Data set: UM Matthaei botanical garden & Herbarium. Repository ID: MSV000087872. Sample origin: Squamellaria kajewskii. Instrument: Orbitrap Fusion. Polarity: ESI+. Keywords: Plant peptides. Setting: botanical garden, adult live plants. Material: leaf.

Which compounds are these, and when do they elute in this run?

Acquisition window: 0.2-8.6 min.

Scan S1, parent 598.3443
- 239.2002 | 14.0 "C15H27O2+"
- 221.1901 | 100.0 "C15H25O+"
- 203.1795 | 69.6 "C15H23+"
- 163.0599 | 13.8 "C6H11O5+"
- 161.1325 | 12.6 "C12H17+"
- 153.1275 | 7.2 "C10H17O+"
- 147.1172 | 15.7 "C11H15+"
- 145.0494 | 22.0 "C6H9O4+"
- 143.1066 | 22.5 "C8H15O2+"
- 135.1170 | 56.5 "C10H15+"
- 133.1015 | 17.4 "C10H13+"
- 127.1119 | 18.2 "C8H15O+"
- 127.0396 | 9.3 "C6H7O3+"
- 123.1169 | 15.4 "C9H15+"
- 119.0857 | 29.4 "C9H11+"
- 109.1017 | 12.1 "C8H13+"
- 107.0864 | 7.8 "C8H11+"
- 105.0708 | 10.2 "C8H9+"
- 95.0865 | 8.0 "C7H11+"
- 85.0289 | 16.5 "C4H5O2+"
- 81.0708 | 11.0 "C6H9+"
- 71.0501 | 6.8 "C4H7O+"
Interpretation: Likely formula C27H48O13 ([M+NH4]+, ion C27H52NO13+). Retention time: 4.5 min.

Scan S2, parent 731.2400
- 619.4921 | 7.0
- 419.1334 | 12.9 "C21H23O9+"
- 407.1323 | 16.7
- 389.1251 | 7.7
- 383.1095 | 11.9
- 371.1133 | 28.8 "C20H19O7+"
- 353.1007 | 20.2
- 341.1021 | 29.2 "C19H17O6+"
- 317.1014 | 49.6 "C17H17O6+"
- 299.0907 | 21.2 "C17H15O5+"
- 275.0912 | 91.4 "C15H15O5+"
- 265.0698 | 8.3
- 235.0612 | 7.2 "C12H11O5+"
- 211.0600 | 10.6 "C10H11O5+"
- 169.0495 | 15.8 "C8H9O4+"
- 151.0390 | 8.5 "C8H7O3+"
- 149.0601 | 11.6 "C9H9O2+"
- 145.0498 | 12.7 "C6H9O4+"
- 133.0497 | 12.2 "C5H9O4+"
- 127.0385 | 8.6 "C6H7O3+"
- 107.0496 | 100.0 "C7H7O+"
- 85.0291 | 19.7 "C4H5O2+"
Interpretation: Likely formula C32H42O19 ([M+H]+, ion C32H43O19+). Retention time: 4.2 min.

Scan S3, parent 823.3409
- 661.2894 | 39.0
- 633.2854 | 7.2
- 629.2603 | 37.6
- 611.2504 | 24.3
- 601.2656 | 13.1
- 585.2648 | 6.3
- 583.2528 | 9.8
- 565.2455 | 9.2 "C33H33N4O5+"
- 557.2791 | 8.8
- 496.2073 | 14.2 "C26H30N3O7+"
- 494.1924 | 100.0 "C26H28N3O7+"
- 476.1816 | 15.3 "C26H26N3O6+"
- 462.1664 | 17.3 "C25H24N3O6+"
- 444.1557 | 13.1 "C25H22N3O5+"
- 418.1782 | 10.9
- 392.1589 | 6.5
- 366.1845 | 6.9
- 242.1180 | 6.7 "C15H16NO2+"
- 216.1385 | 19.9 "C14H18NO+"
- 150.0912 | 5.8 "C9H12NO+"
- 138.0916 | 7.8 "C8H12NO+"
- 122.0967 | 8.9 "C8H12N+"
Interpretation: Likely formula C41H50N4O14 ([M+H]+, ion C41H51N4O14+). Likely class: Tetrapyrroles and derivatives. Retention time: 5.1 min.

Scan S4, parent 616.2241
- 437.1444 | 2.8
- 315.1074 | 5.2 "C14H19O8+"
- 285.0968 | 1.7
- 275.0913 | 15.3 "C15H15O5+"
- 165.0547 | 27.6 "C9H9O3+"
- 153.0547 | 4.9 "C8H9O3+"
- 149.0598 | 8.1 "C9H9O2+"
- 147.0439 | 1.1
- 145.0497 | 3.5
- 127.0391 | 1.8
- 123.0443 | 100.0 "C7H7O2+"
- 97.0288 | 1.1
- 85.0290 | 3.9
Interpretation: Likely formula C27H34O15 ([M+NH4]+, ion C27H38NO15+). Likely class: Flavonoids. Retention time: 4.4 min.
Ranked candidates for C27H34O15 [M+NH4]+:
  OCC1OC(Oc2ccc3c(c2)OC(c2ccc(O)c(OC4OC(CO)C(O)C(O)C4O)c2)C(O)C3)C(O)C(O)C1O (in silico) (0.09)
  OCC1OC(Oc2ccc3c(c2)OC(c2ccc(OC4OC(CO)C(O)C(O)C4O)c(O)c2)C(O)C3)C(O)C(O)C1O (in silico) (0.03)
  something else (0.88)

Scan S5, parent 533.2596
- 209.1535 | 100.0 "C13H21O2+"
- 191.1430 | 60.6 "C13H19O+"
- 173.1329 | 5.5 "C13H17+"
- 165.1275 | 2.0 "C11H17O+"
- 163.1479 | 8.1 "C12H19+"
- 153.0916 | 1.6 "C9H13O2+"
- 151.1119 | 18.7 "C10H15O+"
- 149.1325 | 5.3 "C11H17+"
- 149.0961 | 2.5 "C10H13O+"
- 147.1172 | 2.8 "C11H15+"
- 145.0499 | 2.2
- 139.1113 | 1.7 "C9H15O+"
- 135.0805 | 3.2 "C9H11O+"
- 133.1011 | 2.9 "C10H13+"
- 125.0968 | 3.1 "C8H13O+"
- 121.1013 | 4.1 "C9H13+"
- 109.1017 | 6.2 "C8H13+"
- 107.0859 | 4.4 "C8H11+"
- 99.0811 | 1.8 "C6H11O+"
- 95.0860 | 4.2 "C7H11+"
- 85.0290 | 2.4 "C4H5O2+"
- 83.0497 | 3.6 "C5H7O+"
Interpretation: Level 3: related to the [M+H]+ ion of Eriojaposide A, CC1=CC(=O)CC(C)(C)C1C=CC(C)OC1OC(COC2OCC(O)C(O)C2O)C(O)C(O)C1O, with +CH2O (+30.0106 Da). Ion C25H41O12+, neutral C25H40O12. The formula is firmer than the structure. Retention time: 4.3 min.

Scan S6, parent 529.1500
- 529.1501 | 7.3 "precursor"
- 419.1128 | 85.5 "C24H19O7+"
- 401.1008 | 9.3
- 393.0969 | 31.2 "C22H17O7+"
- 377.1020 | 75.0 "C22H17O6+"
- 377.0542 | 4.5
- 375.0857 | 28.1 "C22H15O6+"
- 359.0900 | 15.8
- 335.0918 | 4.7 "C20H15O5+"
- 309.0755 | 7.8 "C18H13O5+"
- 293.0807 | 5.8 "C18H13O4+"
- 281.0815 | 5.2 "C17H13O4+"
- 273.0764 | 15.5 "C15H13O5+"
- 272.0674 | 6.3
- 267.0651 | 9.4 "C16H11O4+"
- 257.0810 | 7.8 "C15H13O4+"
- 255.0642 | 5.8
- 231.0658 | 4.2 "C13H11O4+"
- 163.0390 | 100.0 "C9H7O3+"
- 147.0441 | 68.4 "C9H7O2+"
- 139.0394 | 8.3 "C7H7O3+"
- 123.0444 | 9.3 "C7H7O2+"
Interpretation: Likely formula C30H24O9 ([M+H]+, ion C30H25O9+). Retention time: 5.7 min.

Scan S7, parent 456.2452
- 438.2027 | 7.7
- 289.1640 | 20.0 "C14H25O6+"
- 276.1651 | 8.9
- 259.1543 | 8.0 "C13H23O5+"
- 259.0805 | 7.4
- 241.0702 | 7.3 "C11H13O6+"
- 180.0866 | 8.0 "C6H14NO5+"
- 163.0606 | 8.9 "C6H11O5+"
- 162.0764 | 14.1 "C6H12NO4+"
- 150.0762 | 7.6 "C5H12NO4+"
- 145.1227 | 7.9 "C8H17O2+"
- 145.0500 | 45.8 "C6H9O4+"
- 144.0652 | 9.9
- 133.0502 | 33.1 "C5H9O4+"
- 127.1123 | 10.4 "C8H15O+"
- 127.0394 | 33.3 "C6H7O3+"
- 115.0394 | 100.0 "C5H7O3+"
- 99.1175 | 12.6 "C7H15+"
- 97.0289 | 58.3 "C5H5O2+"
- 85.0291 | 32.3 "C4H5O2+"
- 73.0292 | 73.8 "C3H5O2+"
- 69.0342 | 10.3 "C4H5O+"
Interpretation: Likely formula C19H34O11 ([M+NH4]+, ion C19H38NO11+). Retention time: 5.1 min.

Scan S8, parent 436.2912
- 221.1899 | 81.4 "C15H25O+"
- 203.1795 | 100.0 "C15H23+"
- 163.1485 | 5.8 "C12H19+"
- 161.1324 | 13.5 "C12H17+"
- 153.1277 | 6.4 "C10H17O+"
- 149.1326 | 5.8 "C11H17+"
- 147.1166 | 18.1 "C11H15+"
- 143.1066 | 21.1 "C8H15O2+"
- 137.1326 | 6.7 "C10H17+"
- 135.1169 | 64.2 "C10H15+"
- 133.1014 | 23.0 "C10H13+"
- 127.1118 | 29.2 "C8H15O+"
- 123.1170 | 14.5 "C9H15+"
- 121.1017 | 8.5 "C9H13+"
- 119.0857 | 24.2 "C9H11+"
- 109.1015 | 20.1 "C8H13+"
- 107.0857 | 10.8 "C8H11+"
- 105.0704 | 10.5 "C8H9+"
- 95.0861 | 21.0 "C7H11+"
- 85.0291 | 5.6 "C4H5O2+"
- 81.0706 | 19.6 "C6H9+"
- 71.0500 | 7.2 "C4H7O+"
Interpretation: Likely formula C21H38O8 ([M+NH4]+, ion C21H42NO8+). Retention time: 5.2 min.

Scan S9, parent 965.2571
- 481.0923 | 1.0
- 339.1077 | 1.5
- 321.0970 | 8.3 "C16H17O7+"
- 319.0449 | 100.0 "C15H11O8+"
- 303.0856 | 3.5
- 275.0916 | 8.7 "C15H15O5+"
- 257.0798 | 1.9
- 247.0967 | 1.7
- 229.0856 | 1.3
- 219.0659 | 1.2
- 207.0652 | 54.5 "C11H11O4+"
- 175.0393 | 4.9 "C10H7O3+"
- 167.0340 | 16.5 "C8H7O4+"
- 155.0704 | 1.0
- 149.0233 | 1.6
- 129.0550 | 1.0
- 97.0289 | 10.3 "C5H5O2+"
- 85.0289 | 2.7
Interpretation: Composition C43H49O25+; not identified further. Retention time: 4.5 min.

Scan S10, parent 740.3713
- 325.1161 | 9.0
- 311.0462 | 4.3 "C6H15O14+"
- 219.1749 | 21.6 "C15H23O+"
- 201.1637 | 100.0 "C15H21+"
- 173.1327 | 8.0 "C13H17+"
- 163.0606 | 23.7 "C6H11O5+"
- 161.1327 | 13.6 "C12H17+"
- 159.1164 | 16.2 "C12H15+"
- 145.1012 | 45.9 "C11H13+"
- 145.0494 | 53.5 "C6H9O4+"
- 133.1013 | 5.1 "C10H13+"
- 131.0854 | 11.0 "C10H11+"
- 127.0396 | 20.9 "C6H7O3+"
- 119.0859 | 19.5 "C9H11+"
- 109.1015 | 30.0 "C8H13+"
- 107.0859 | 14.2 "C8H11+"
- 105.0705 | 15.4 "C8H9+"
- 97.0289 | 14.9 "C5H5O2+"
- 95.0859 | 10.8 "C7H11+"
- 93.0707 | 10.2 "C7H9+"
- 85.0290 | 53.2 "C4H5O2+"
- 61.9623 | 4.7
Interpretation: Likely formula C33H54O17 ([M+NH4]+, ion C33H58NO17+). Retention time: 4.6 min.

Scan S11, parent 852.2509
- 699.1713 | 6.6 "C37H31O14+"
- 683.1790 | 25.4 "C40H29NO10+•"
- 573.1393 | 23.0 "C31H25O11+"
- 563.1570 | 5.1
- 555.1328 | 4.7
- 547.1217 | 4.6
- 531.1328 | 4.7
- 513.1203 | 9.6
- 463.1032 | 24.7 "C25H19O9+"
- 453.1163 | 5.9
- 437.0847 | 11.1
- 421.0894 | 15.7
- 411.1093 | 7.6
- 403.0815 | 34.0 "C23H15O7+"
- 361.0710 | 18.5 "C21H13O6+"
- 301.0706 | 22.3 "C16H13O6+"
- 273.0757 | 91.4 "C15H13O5+"
- 259.0612 | 7.6 "C14H11O5+"
- 247.0596 | 15.5 "C13H11O5+"
- 165.0548 | 16.3 "C9H9O3+"
- 163.0390 | 100.0 "C9H7O3+"
- 147.0448 | 9.4 "C9H7O2+"
Interpretation: Composition C45H42NO16+; not identified further. Retention time: 5.3 min.

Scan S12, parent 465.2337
- 303.0501 | 80.3
- 285.0764 | 7.4
- 165.1272 | 7.8 "C11H17O+"
- 163.0604 | 5.2 "C6H11O5+"
- 153.1274 | 100.0 "C10H17O+"
- 145.0498 | 9.4 "C6H9O4+"
- 137.0598 | 6.9 "C8H9O2+"
- 135.1169 | 31.7 "C10H15+"
- 133.0493 | 9.2 "C5H9O4+"
- 127.0392 | 11.9 "C6H7O3+"
- 125.1326 | 6.2 "C9H17+"
- 115.0393 | 23.7 "C5H7O3+"
- 107.0857 | 7.3 "C8H11+"
- 97.0289 | 18.0 "C5H5O2+"
- 93.0703 | 10.5 "C7H9+"
- 87.0444 | 5.8 "C4H7O2+"
- 85.0290 | 17.5 "C4H5O2+"
- 81.0707 | 5.3 "C6H9+"
- 73.0291 | 14.8 "C3H5O2+"
- 71.0501 | 7.0 "C4H7O+"
- 69.0704 | 6.8 "C5H9+"
- 69.0342 | 7.4 "C4H5O+"
Interpretation: Composition C21H37O11+; not identified further. Retention time: 4.4 min.

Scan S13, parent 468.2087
- 289.1078 | 7.8 "C16H17O5+"
- 257.1381 | 100.0 "C13H21O5+"
- 239.1276 | 63.3 "C13H19O4+"
- 239.1039 | 8.5
- 201.1112 | 25.7
- 183.1024 | 7.9 "C10H15O3+"
- 165.0907 | 27.7 "C10H13O2+"
- 155.1068 | 7.1 "C9H15O2+"
- 123.0441 | 11.5 "C7H7O2+"
- 80.9292 | 4.4
Interpretation: Likely formula C19H30O12 ([M+NH4]+, ion C19H34NO12+). Likely class: Fatty Acyls. Retention time: 4.6 min.

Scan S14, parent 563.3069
- 453.1181 | 8.0
- 411.1080 | 8.9
- 301.0707 | 100.0 "C16H13O6+"
- 259.0602 | 32.3 "C14H11O5+"
- 241.0495 | 13.5 "C14H9O4+"
- 221.1901 | 17.8 "C15H25O+"
- 203.1794 | 28.0 "C15H23+"
- 165.0546 | 13.9 "C9H9O3+"
- 163.0390 | 8.9 "C9H7O3+"
- 147.1168 | 7.6 "C11H15+"
- 145.0496 | 17.3 "C6H9O4+"
- 143.1065 | 9.4 "C8H15O2+"
- 139.0390 | 10.8 "C7H7O3+"
- 135.1169 | 22.5 "C10H15+"
- 133.1013 | 9.8 "C10H13+"
- 127.0392 | 8.5 "C6H7O3+"
- 119.0858 | 8.9 "C9H11+"
- 109.1017 | 8.3 "C8H13+"
- 107.0859 | 8.0 "C8H11+"
- 95.0859 | 7.9 "C7H11+"
- 85.0290 | 19.5 "C4H5O2+"
- 81.0706 | 8.9 "C6H9+"
Interpretation: Composition C27H47O12+; not identified further. Retention time: 4.9 min.

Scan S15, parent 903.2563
- 449.1080 | 1.3
- 309.0977 | 1.4
- 291.0862 | 11.6 "C15H15O6+"
- 287.0549 | 100.0 "C15H11O6+"
- 273.0758 | 2.5
- 245.0809 | 7.1 "C14H13O4+"
- 227.0702 | 1.9
- 217.0856 | 1.9
- 189.0907 | 1.8
- 177.0546 | 45.6 "C10H9O3+"
- 167.0339 | 14.4 "C8H7O4+"
- 149.0232 | 1.0
- 145.0286 | 2.7
- 129.0546 | 1.1
- 97.0289 | 10.7 "C5H5O2+"
- 85.0289 | 3.1
- 71.0497 | 1.2
Interpretation: Composition C42H47O22+; not identified further. Likely class: Flavonoids. Retention time: 4.9 min.

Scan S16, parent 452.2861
- 255.1955 | 6.5 "C15H27O3+"
- 237.1849 | 58.0 "C15H25O2+"
- 219.1745 | 55.0 "C15H23O+"
- 201.1638 | 65.7 "C15H21+"
- 191.1805 | 7.5 "C14H23+"
- 159.1169 | 14.6 "C12H15+"
- 147.1167 | 6.5 "C11H15+"
- 145.1013 | 12.0 "C11H13+"
- 143.1068 | 26.8 "C8H15O2+"
- 135.1175 | 6.0 "C10H15+"
- 133.1013 | 100.0 "C10H13+"
- 131.0861 | 5.5 "C10H11+"
- 127.1119 | 27.1 "C8H15O+"
- 125.0964 | 14.7 "C8H13O+"
- 121.1015 | 11.4 "C9H13+"
- 119.0860 | 7.6 "C9H11+"
- 109.1016 | 17.2 "C8H13+"
- 107.0860 | 6.6 "C8H11+"
- 105.0707 | 5.3 "C8H9+"
- 99.0814 | 3.8
- 95.0861 | 8.7 "C7H11+"
- 71.0499 | 9.0 "C4H7O+"
Interpretation: Likely formula C21H38O9 ([M+NH4]+, ion C21H42NO9+). Retention time: 4.5 min.

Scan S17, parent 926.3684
- 531.1869 | 3.3
- 387.1426 | 8.6
- 369.1331 | 100.0 "C21H21O6+"
- 357.1338 | 15.7 "C20H21O6+"
- 355.1540 | 3.4
- 353.1367 | 6.5
- 351.1226 | 37.5 "C21H19O5+"
- 341.1388 | 7.4 "C20H21O5+"
- 339.1225 | 33.1 "C20H19O5+"
- 337.1065 | 38.7 "C20H17O5+"
- 321.1122 | 3.3
- 319.0964 | 10.2 "C20H15O4+"
- 307.0960 | 6.5 "C19H15O4+"
- 193.0858 | 7.3 "C11H13O3+"
- 191.0697 | 9.2 "C11H11O3+"
- 187.0755 | 3.6
- 179.0701 | 3.6
- 175.0755 | 13.6 "C11H11O2+"
- 167.0703 | 27.2 "C9H11O3+"
- 153.0547 | 7.2 "C8H9O3+"
- 137.0599 | 4.1 "C8H9O2+"
- 123.0445 | 4.1 "C7H7O2+"
Interpretation: Likely formula C43H56O21 ([M+NH4]+, ion C43H60NO21+). Retention time: 4.4 min.

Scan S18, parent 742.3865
- 325.1130 | 26.4 "C12H21O10+"
- 221.1903 | 6.3 "C15H25O+"
- 203.1793 | 73.8 "C15H23+"
- 163.0599 | 48.1 "C6H11O5+"
- 161.1319 | 7.3 "C12H17+"
- 147.1169 | 24.0 "C11H15+"
- 145.0495 | 100.0 "C6H9O4+"
- 135.1168 | 16.6 "C10H15+"
- 133.1015 | 9.9 "C10H13+"
- 127.0392 | 38.5 "C6H7O3+"
- 123.1174 | 5.8 "C9H15+"
- 121.1013 | 10.4 "C9H13+"
- 119.0856 | 11.8 "C9H11+"
- 109.1015 | 52.7 "C8H13+"
- 107.0858 | 11.3 "C8H11+"
- 105.0705 | 9.2 "C8H9+"
- 97.0289 | 15.2 "C5H5O2+"
- 95.0862 | 25.4 "C7H11+"
- 93.0703 | 12.1 "C7H9+"
- 91.0395 | 6.1 "C3H7O3+"
- 85.0290 | 57.9 "C4H5O2+"
- 81.0705 | 13.9 "C6H9+"
Interpretation: Likely formula C33H56O17 ([M+NH4]+, ion C33H60NO17+). Retention time: 4.8 min.

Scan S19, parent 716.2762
- 357.1328 | 21.2 "C20H21O6+"
- 339.1228 | 18.8 "C20H19O5+"
- 327.1234 | 10.2 "C19H19O5+"
- 321.1121 | 6.1
- 307.0970 | 9.3 "C19H15O4+"
- 287.0920 | 6.7 "C16H15O5+"
- 286.0823 | 9.2
- 251.0912 | 36.9 "C13H15O5+"
- 235.0964 | 19.1 "C13H15O4+"
- 233.0802 | 6.2 "C13H13O4+"
- 221.0808 | 36.5 "C12H13O4+"
- 217.0859 | 5.0 "C13H13O3+"
- 205.0860 | 19.3 "C12H13O3+"
- 203.0703 | 20.3 "C12H11O3+"
- 191.0702 | 100.0 "C11H11O3+"
- 189.0909 | 5.7 "C12H13O2+"
- 187.0751 | 16.8 "C12H11O2+"
- 175.0754 | 66.0 "C11H11O2+"
- 153.0547 | 24.1 "C8H9O3+"
- 145.0496 | 7.3 "C6H9O4+"
- 137.0597 | 31.7 "C8H9O2+"
- 85.0290 | 10.8 "C4H5O2+"
Interpretation: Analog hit: Pinoresinol diglucoside | COc1cc(C2OCC3C(c4ccc(OC5OC(CO)C(O)C(O)C5O)c(OC)c4)OCC23)ccc1OC1OC(CO)C(O)C(O)C1O | [M+NH4]+ | delta +15.9949 | +O. So [M+NH4]+ of C32H42O17. The formula is firmer than the structure. Retention time: 4.2 min.

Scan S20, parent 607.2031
- 510.7711 | 1.6
- 499.1064 | 3.6
- 461.1462 | 9.3
- 443.1340 | 41.6 "C23H23O9+"
- 425.1232 | 40.6 "C23H21O8+"
- 407.1126 | 27.6
- 395.1129 | 33.9 "C22H19O7+"
- 389.0998 | 8.2
- 379.1172 | 5.0 "C22H19O6+"
- 377.1026 | 3.8
- 365.1020 | 85.1 "C21H17O6+"
- 351.1235 | 5.7 "C21H19O5+"
- 341.1018 | 100.0 "C19H17O6+"
- 337.1076 | 2.6 "C20H17O5+"
- 311.0914 | 63.9 "C18H15O5+"
- 299.0904 | 2.3
- 147.0656 | 2.1
- 129.0549 | 4.3 "C6H9O3+"
- 94.8918 | 1.6
- 85.0290 | 17.0 "C4H5O2+"
- 80.0758 | 1.5
- 71.0498 | 11.2 "C4H7O+"
Interpretation: Neutral formula C29H34O14 ([M+H]+); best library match embinin, SMILES COc1ccc(-c2cc(=O)c3c(O)c(C4OC(CO)C(O)C(O)C4OC4OC(C)C(O)C(O)C4O)c(OC)cc3o2)cc1. Regioisomers cannot be ruled out by MS2. Retention time: 5.1 min.

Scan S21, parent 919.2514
- 309.0970 | 1.6
- 303.0499 | 100.0 "C15H11O7+"
- 291.0863 | 12.7 "C15H15O6+"
- 273.0751 | 1.6
- 245.0806 | 8.3 "C14H13O4+"
- 227.0710 | 1.8
- 217.0859 | 1.6
- 189.0912 | 1.3
- 177.0547 | 50.0 "C10H9O3+"
- 167.0339 | 15.5 "C8H7O4+"
- 149.0235 | 2.1
- 145.0283 | 2.6
- 129.0550 | 1.6
- 97.0288 | 11.7 "C5H5O2+"
- 85.0289 | 2.9
- 71.0497 | 1.6
Interpretation: Composition C42H47O23+; not identified further. Likely class: Flavonoids. Retention time: 4.8 min.
